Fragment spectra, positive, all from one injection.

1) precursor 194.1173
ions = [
    (55.0552, 1),
    (56.9655, 3),
    (58.0659, 17, "C3H8N+"),
    (58.9592, 1),
    (81.0705, 9, "C6H9+"),
    (93.0702, 4, "C7H9+"),
    (95.0858, 2),
    (105.0701, 2),
    (107.0493, 3, "C7H7O+ (loss of C4H9NO)"),
    (107.0858, 5, "C8H11+ (loss of C3H5NO2)"),
    (109.1013, 2),
    (119.9083, 2),
    (133.1013, 4, "C10H13+ (loss of CH3NO2)"),
    (135.0441, 64, "C8H7O2+ (loss of C3H9N)"),
    (135.1167, 16, "C10H15+ (loss of CHNO2)"),
    (136.0470, 2),
    (139.0533, 2),
    (145.1913, 1),
    (147.1166, 7),
    (149.1326, 2),
    (159.1163, 3),
    (177.1269, 3),
    (189.0438, 3),
    (194.1175, 100, "C11H16NO2+ precursor")
]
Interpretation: Composition C11H16NO2+; not identified further. Confidence 1.00. tR 5.3 min.
Chance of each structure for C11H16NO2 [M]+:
  (4-carboxyphenyl)methyl-trimethylazanium, C[N+](C)(C)Cc1ccc(C(=O)O)cc1 (30%)
  none of these (70%)

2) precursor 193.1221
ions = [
    (58.0659, 10),
    (67.0548, 2),
    (69.0705, 3),
    (81.0705, 3),
    (91.0543, 3),
    (93.0701, 4),
    (105.0700, 14, "C8H9+ (loss of C4H8O2)"),
    (107.0859, 5, "C8H11+ (loss of C4H6O2)"),
    (119.0855, 18, "C9H11+ (loss of C3H6O2)"),
    (133.0647, 9, "C9H9O+ (loss of C3H8O)"),
    (133.1008, 10, "C10H13+ (loss of C2H4O2)"),
    (135.0439, 38, "C8H7O2+ (loss of C4H10)"),
    (147.1167, 100, "C11H15+ (loss of CH2O2)"),
    (148.1200, 5),
    (157.1007, 3),
    (161.0598, 4),
    (165.1278, 3),
    (175.1107, 4),
    (193.1221, 16, "C12H17O2+ precursor")
]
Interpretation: C12H17O2+; most likely C12H16O2 as [M+H]+. No structure assigned. Confidence 0.96. tR 5.4 min.
Chance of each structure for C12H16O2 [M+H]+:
  Senkyunolide A, CCCCC1OC(=O)C2=C1CCC=C2 (37%)
  5-methyl-2-oxatricyclo[6.3.1.04,12]dodec-7-en-3-one, CC1CC=C2CCCC3OC(=O)C1C23 (8%)
  CCC1(C)C2OC(=O)C3C=CCCC321 (3%)
  none of these (52%)

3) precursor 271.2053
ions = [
    (105.0702, 8, "C8H9+"),
    (109.1018, 10, "C8H13+"),
    (112.0193, 7),
    (119.0857, 7, "C9H11+"),
    (121.1021, 9, "C9H13+"),
    (131.0861, 7, "C10H11+"),
    (143.0852, 10, "C11H11+"),
    (145.1010, 12, "C11H13+"),
    (147.1167, 12, "C11H15+"),
    (155.0850, 18, "C12H11+"),
    (157.1015, 18, "C12H13+"),
    (159.1171, 13, "C12H15+"),
    (161.1328, 12, "C12H17+"),
    (171.1167, 18, "C13H15+"),
    (173.1324, 27, "C13H17+ (loss of C6H10O)"),
    (183.1156, 8),
    (185.1328, 9, "C14H17+ (loss of C5H10O)"),
    (187.1476, 11, "C14H19+ (loss of C5H8O)"),
    (197.1327, 21, "C15H17+ (loss of C4H10O)"),
    (199.1483, 20, "C15H19+ (loss of C4H8O)"),
    (211.1477, 34, "C16H19+ (loss of C3H8O)"),
    (213.1641, 24, "C16H21+ (loss of C3H6O)"),
    (215.1431, 8, "C15H19O+ (loss of C4H8)"),
    (225.1625, 9),
    (225.8460, 8),
    (243.2116, 10, "C18H27+ (loss of CO)"),
    (253.1949, 53, "C19H25+ (loss of H2O)"),
    (271.2064, 100, "C19H27O+ precursor")
]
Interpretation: Composition C19H27O+; not identified further. Confidence 1.00. tR 5.5 min.

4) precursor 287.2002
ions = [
    (60.0451, 9),
    (67.0547, 9, "C5H7+"),
    (69.0705, 8, "C5H9+"),
    (81.0705, 6, "C6H9+"),
    (93.0704, 9, "C7H9+"),
    (95.0860, 16, "C7H11+"),
    (97.1008, 6, "C7H13+"),
    (109.1015, 9, "C8H13+"),
    (119.0852, 9, "C9H11+"),
    (131.0853, 10, "C10H11+"),
    (133.1013, 12, "C10H13+"),
    (135.1166, 7, "C10H15+"),
    (145.1016, 12, "C11H13+"),
    (159.1165, 13, "C12H15+"),
    (171.0803, 22, "C12H11O+"),
    (173.1310, 8),
    (205.0123, 6),
    (213.1273, 44, "C15H17O+ (loss of C4H10O)"),
    (213.7836, 7),
    (227.1431, 32, "C16H19O+ (loss of C3H8O)"),
    (227.1796, 12, "C17H23+ (loss of C2H4O2)"),
    (241.1944, 11, "C18H25+ (loss of CH2O2)"),
    (265.1102, 7),
    (269.1891, 29),
    (269.2250, 8),
    (270.2782, 16),
    (283.1226, 8),
    (287.2009, 100, "C19H27O2+ precursor")
]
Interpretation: Composition C19H27O2+; not identified further. Confidence 1.00. tR 5.7 min.

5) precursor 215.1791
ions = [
    (55.0550, 1, "C4H7+"),
    (67.0548, 2, "C5H7+"),
    (69.0705, 1, "C5H9+"),
    (79.0547, 2, "C6H7+"),
    (81.0704, 4, "C6H9+"),
    (83.0861, 2, "C6H11+"),
    (91.0547, 2, "C7H7+"),
    (93.0702, 5, "C7H9+"),
    (95.0859, 9, "C7H11+"),
    (105.0702, 11, "C8H9+"),
    (107.0858, 9, "C8H11+"),
    (109.1013, 5, "C8H13+"),
    (117.0700, 1, "C9H9+ (loss of C7H14)"),
    (119.0856, 11, "C9H11+ (loss of C7H12)"),
    (121.1013, 8, "C9H13+ (loss of C7H10)"),
    (123.1169, 1, "C9H15+ (loss of C7H8)"),
    (131.0855, 4, "C10H11+ (loss of C6H12)"),
    (133.1011, 14, "C10H13+ (loss of C6H10)"),
    (135.1163, 3, "C10H15+ (loss of C6H8)"),
    (145.1011, 11, "C11H13+ (loss of C5H10)"),
    (147.1164, 3, "C11H15+ (loss of C5H8)"),
    (149.1322, 1, "C11H17+ (loss of C5H6)"),
    (157.0259, 1),
    (159.1167, 15, "C12H15+ (loss of C4H8)"),
    (160.1203, 1),
    (173.1325, 7, "C13H17+ (loss of C3H6)"),
    (187.1485, 3, "C14H19+ (loss of C2H4)"),
    (215.1793, 100, "C16H23+ precursor")
]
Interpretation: Composition C16H23+; not identified further. Confidence 1.00. tR 5.7 min.

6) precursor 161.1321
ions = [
    (55.0549, 2),
    (67.0548, 5, "C5H7+ (loss of C7H10)"),
    (69.0704, 4, "C5H9+ (loss of C7H8)"),
    (79.0548, 4, "C6H7+ (loss of C6H10)"),
    (81.0704, 15, "C6H9+ (loss of C6H8)"),
    (91.0546, 14, "C7H7+ (loss of C5H10)"),
    (93.0702, 9, "C7H9+ (loss of C5H8)"),
    (95.0860, 5, "C7H11+ (loss of C5H6)"),
    (105.0701, 42, "C8H9+ (loss of C4H8)"),
    (106.0733, 2),
    (107.0857, 2, "C8H11+ (loss of C4H6)"),
    (119.0856, 44, "C9H11+ (loss of C3H6)"),
    (120.0889, 2),
    (131.0856, 1),
    (133.1011, 33, "C10H13+ (loss of C2H4)"),
    (134.1043, 3),
    (143.0853, 1),
    (159.1168, 2),
    (161.1323, 100, "C12H17+ precursor")
]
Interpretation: Composition C12H17+; not identified further. Confidence 0.99. tR 5.7 min.

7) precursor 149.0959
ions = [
    (66.9543, 2),
    (67.9355, 6),
    (79.0547, 6, "C6H7+ (loss of C4H6O)"),
    (81.0703, 5, "C6H9+ (loss of C4H4O)"),
    (91.0546, 4, "C7H7+ (loss of C3H6O)"),
    (93.0703, 18, "C7H9+ (loss of C3H4O)"),
    (105.0700, 8, "C8H9+ (loss of C2H4O)"),
    (107.0857, 11, "C8H11+ (loss of C2H2O)"),
    (121.0285, 10),
    (121.0648, 5, "C8H9O+ (loss of C2H4)"),
    (121.1013, 20, "C9H13+ (loss of CO)"),
    (126.9713, 3),
    (130.0288, 5),
    (140.0298, 3),
    (140.9505, 3),
    (149.0960, 100, "C10H13O+ precursor")
]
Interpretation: Composition C10H13O+; not identified further. Confidence 1.00. tR 6.2 min.

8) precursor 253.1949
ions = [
    (67.0549, 1, "C5H7+"),
    (73.0732, 1),
    (81.0705, 3, "C6H9+"),
    (83.0862, 1, "C6H11+"),
    (95.0859, 4, "C7H11+"),
    (109.1011, 2, "C8H13+"),
    (117.0700, 3, "C9H9+"),
    (129.0702, 2, "C10H9+"),
    (133.1012, 3, "C10H13+"),
    (141.0700, 4, "C11H9+"),
    (143.0857, 2, "C11H11+"),
    (155.0854, 11, "C12H11+ (loss of C7H14)"),
    (159.1166, 9, "C12H15+ (loss of C7H10)"),
    (169.1012, 5, "C13H13+ (loss of C6H12)"),
    (171.1169, 3, "C13H15+ (loss of C6H10)"),
    (173.1322, 4, "C13H17+ (loss of C6H8)"),
    (183.1171, 8, "C14H15+ (loss of C5H10)"),
    (197.1327, 13, "C15H17+ (loss of C4H8)"),
    (210.1397, 4, "C16H18+•"),
    (211.1477, 15, "C16H19+ (loss of C3H6)"),
    (216.1577, 1),
    (240.1351, 1),
    (253.1947, 100, "C19H25+ precursor")
]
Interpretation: Composition C19H25+; not identified further. May be an in-source fragment. Confidence 1.00. tR 6.2 min.

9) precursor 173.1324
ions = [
    (70.9881, 6),
    (105.0701, 7, "C8H9+ (loss of C5H8)"),
    (122.0191, 13),
    (131.0855, 100, "C10H11+ (loss of C3H6)"),
    (132.0901, 7),
    (145.1012, 16, "C11H13+ (loss of C2H4)"),
    (149.9402, 39),
    (150.0141, 24),
    (173.1323, 99, "C13H17+ precursor")
]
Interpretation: Composition C13H17+; not identified further. Confidence 1.00. tR 6.3 min.
Chance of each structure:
  1,4,4-trimethyl-2,3-dihydronaphthalen-1-ol, CC1(C)CCC(C)(O)c2ccccc21 as [M+H-H2O]+ (17%)
  1,1,6-Trimethyl-1,2-dihydronaphthalene, Cc1ccc2c(c1)C=CCC2(C)C as [M+H]+ (6%)
  2-(5,6,7,8-tetrahydronaphthalen-2-yl)propan-2-ol, CC(C)(O)c1ccc2c(c1)CCCC2 as [M+H-H2O]+ (5%)
  none of these (72%)

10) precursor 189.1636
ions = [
    (81.0704, 8, "C6H9+"),
    (93.0703, 4, "C7H9+ (loss of C7H12)"),
    (95.0860, 18, "C7H11+ (loss of C7H10)"),
    (105.0703, 12, "C8H9+ (loss of C6H12)"),
    (107.0606, 5),
    (107.0858, 9, "C8H11+ (loss of C6H10)"),
    (119.0855, 21, "C9H11+ (loss of C5H10)"),
    (133.1013, 24, "C10H13+ (loss of C4H8)"),
    (147.1166, 21, "C11H15+ (loss of C3H6)"),
    (148.0871, 5),
    (149.0234, 6),
    (161.1324, 7, "C12H17+ (loss of C2H4)"),
    (189.1636, 100, "C14H21+ precursor")
]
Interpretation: Composition C14H21+; not identified further. Confidence 1.00. tR 6.5 min.

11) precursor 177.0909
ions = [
    (58.0657, 3),
    (65.9433, 2),
    (83.0133, 2, "C4H3O2+ (loss of C7H10)"),
    (91.0546, 3, "C7H7+ (loss of C4H6O2)"),
    (95.0854, 2, "C7H11+ (loss of C4H2O2)"),
    (97.0285, 3, "C5H5O2+ (loss of C6H8)"),
    (107.0855, 2, "C8H11+ (loss of C3H2O2)"),
    (119.0489, 9, "C8H7O+ (loss of C3H6O)"),
    (121.0651, 12, "C8H9O+ (loss of C3H4O)"),
    (121.1009, 3, "C9H13+ (loss of C2O2)"),
    (131.0852, 3, "C10H11+ (loss of CH2O2)"),
    (146.9612, 2),
    (149.0959, 16, "C10H13O+ (loss of CO)"),
    (150.0993, 3),
    (159.0805, 6, "C11H11O+ (loss of H2O)"),
    (162.0673, 3, "C10H10O2+•"),
    (172.9527, 2),
    (177.0908, 100, "C11H13O2+ precursor")
]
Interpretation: Composition C11H13O2+; not identified further. Confidence 1.00. tR 7.1 min.

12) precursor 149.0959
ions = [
    (65.0393, 4, "C5H5+ (loss of C5H8O)"),
    (67.9355, 11),
    (79.0548, 4, "C6H7+ (loss of C4H6O)"),
    (87.9033, 3),
    (93.0705, 19, "C7H9+ (loss of C3H4O)"),
    (105.0704, 6, "C8H9+ (loss of C2H4O)"),
    (107.0859, 5, "C8H11+ (loss of C2H2O)"),
    (121.0285, 13),
    (121.1012, 18, "C9H13+ (loss of CO)"),
    (126.9722, 7),
    (130.0284, 5),
    (140.9513, 7),
    (144.9822, 5),
    (149.0961, 100, "C10H13O+ precursor")
]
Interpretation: Composition C10H13O+; not identified further. Confidence 1.00. tR 7.3 min.

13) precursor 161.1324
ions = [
    (69.0705, 9, "C5H9+ (loss of C7H8)"),
    (70.9425, 12),
    (71.9847, 7),
    (81.0705, 22, "C6H9+ (loss of C6H8)"),
    (91.0547, 23, "C7H7+ (loss of C5H10)"),
    (93.0702, 11, "C7H9+ (loss of C5H8)"),
    (95.0862, 9, "C7H11+ (loss of C5H6)"),
    (95.9599, 6),
    (105.0702, 66, "C8H9+ (loss of C4H8)"),
    (111.9687, 30),
    (119.0857, 66, "C9H11+ (loss of C3H6)"),
    (119.9567, 13),
    (129.9788, 16),
    (133.1016, 38, "C10H13+ (loss of C2H4)"),
    (161.1324, 100, "C12H17+ precursor")
]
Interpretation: Composition C12H17+; not identified further. Confidence 1.00. tR 7.5 min.
Chance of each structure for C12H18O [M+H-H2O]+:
  CC1(C)C2CC=C(C3(O)CC3)C1C2 (11%)
  2-ethenyl-6-ethylidenebicyclo[2.2.2]octan-2-ol, C=CC1(O)CC2CCC1C(=CC)C2 (8%)
  none of these (81%)

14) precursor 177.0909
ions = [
    (58.0658, 10),
    (93.0699, 5, "C7H9+ (loss of C4H4O2)"),
    (95.0859, 5, "C7H11+ (loss of C4H2O2)"),
    (119.0492, 25, "C8H7O+ (loss of C3H6O)"),
    (121.0650, 10, "C8H9O+ (loss of C3H4O)"),
    (121.1012, 8, "C9H13+ (loss of C2O2)"),
    (131.0859, 5, "C10H11+ (loss of CH2O2)"),
    (149.0967, 23, "C10H13O+ (loss of CO)"),
    (150.0995, 5),
    (153.9366, 14),
    (177.0906, 100, "C11H13O2+ precursor")
]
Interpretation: Composition C11H13O2+; not identified further. Confidence 1.00. tR 7.9 min.

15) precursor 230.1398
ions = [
    (62.0600, 3),
    (70.0166, 3),
    (70.9997, 3),
    (82.0660, 3, "C5H8N+"),
    (124.0867, 6, "C6H10N3+"),
    (148.0870, 14, "C8H10N3+ (loss of C4H6N2)"),
    (172.0871, 4, "C10H10N3+ (loss of C2H6N2)"),
    (189.1125, 5),
    (230.1398, 100, "C12H16N5+ precursor")
]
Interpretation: Composition C12H16N5+; not identified further. Confidence 0.99. tR 8.9 min.

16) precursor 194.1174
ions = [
    (58.0658, 22, "C3H8N+"),
    (60.0288, 3),
    (77.0762, 3),
    (135.0440, 54, "C8H7O2+ (loss of C3H9N)"),
    (136.0474, 4),
    (194.1173, 100, "C11H16NO2+ precursor")
]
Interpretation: C11H16NO2+; most likely C11H15NO2 as [M+H]+. No structure assigned. Confidence 0.93. tR 9.0 min.
Chance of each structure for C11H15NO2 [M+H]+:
  1,3-Benzodioxolylbutanamine, CCC(N)Cc1ccc2c(c1)OCO2 (24%)
  none of these (76%)

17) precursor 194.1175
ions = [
    (58.0659, 17, "C3H8N+"),
    (60.0451, 2),
    (70.0657, 1),
    (93.0702, 3, "C7H9+"),
    (107.0494, 3, "C7H7O+ (loss of C4H9NO)"),
    (107.0855, 2),
    (111.0917, 2),
    (124.0865, 2),
    (135.0442, 56, "C8H7O2+ (loss of C3H9N)"),
    (135.0917, 4),
    (135.1166, 4, "C10H15+ (loss of CHNO2)"),
    (136.0471, 3),
    (136.0866, 2),
    (152.0813, 2),
    (152.0928, 2),
    (152.1181, 4),
    (152.1432, 3),
    (153.1018, 2),
    (176.0814, 2),
    (194.1170, 100, "C11H16NO2+ precursor")
]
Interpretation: Composition C11H16NO2+; not identified further. Confidence 1.00. tR 11.8 min.
Chance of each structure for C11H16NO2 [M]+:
  (4-carboxyphenyl)methyl-trimethylazanium, C[N+](C)(C)Cc1ccc(C(=O)O)cc1 (38%)
  none of these (62%)

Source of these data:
Organism: Rattus norvegicus
Acquired on: Q Exactive
This injection: time: time point 2; strain: Sprague Dawley; extract: methanol-water methanol-water (1:1); treatment: prebiotic diet (GOS and polydextrose); latitude and longitude as deposited: 42.06 N, 87.67 W; method: C18 reverse phase, positive mode, Q Exactive; material: feces
Dataset: ONR Primary - Stool and Plasma
Repository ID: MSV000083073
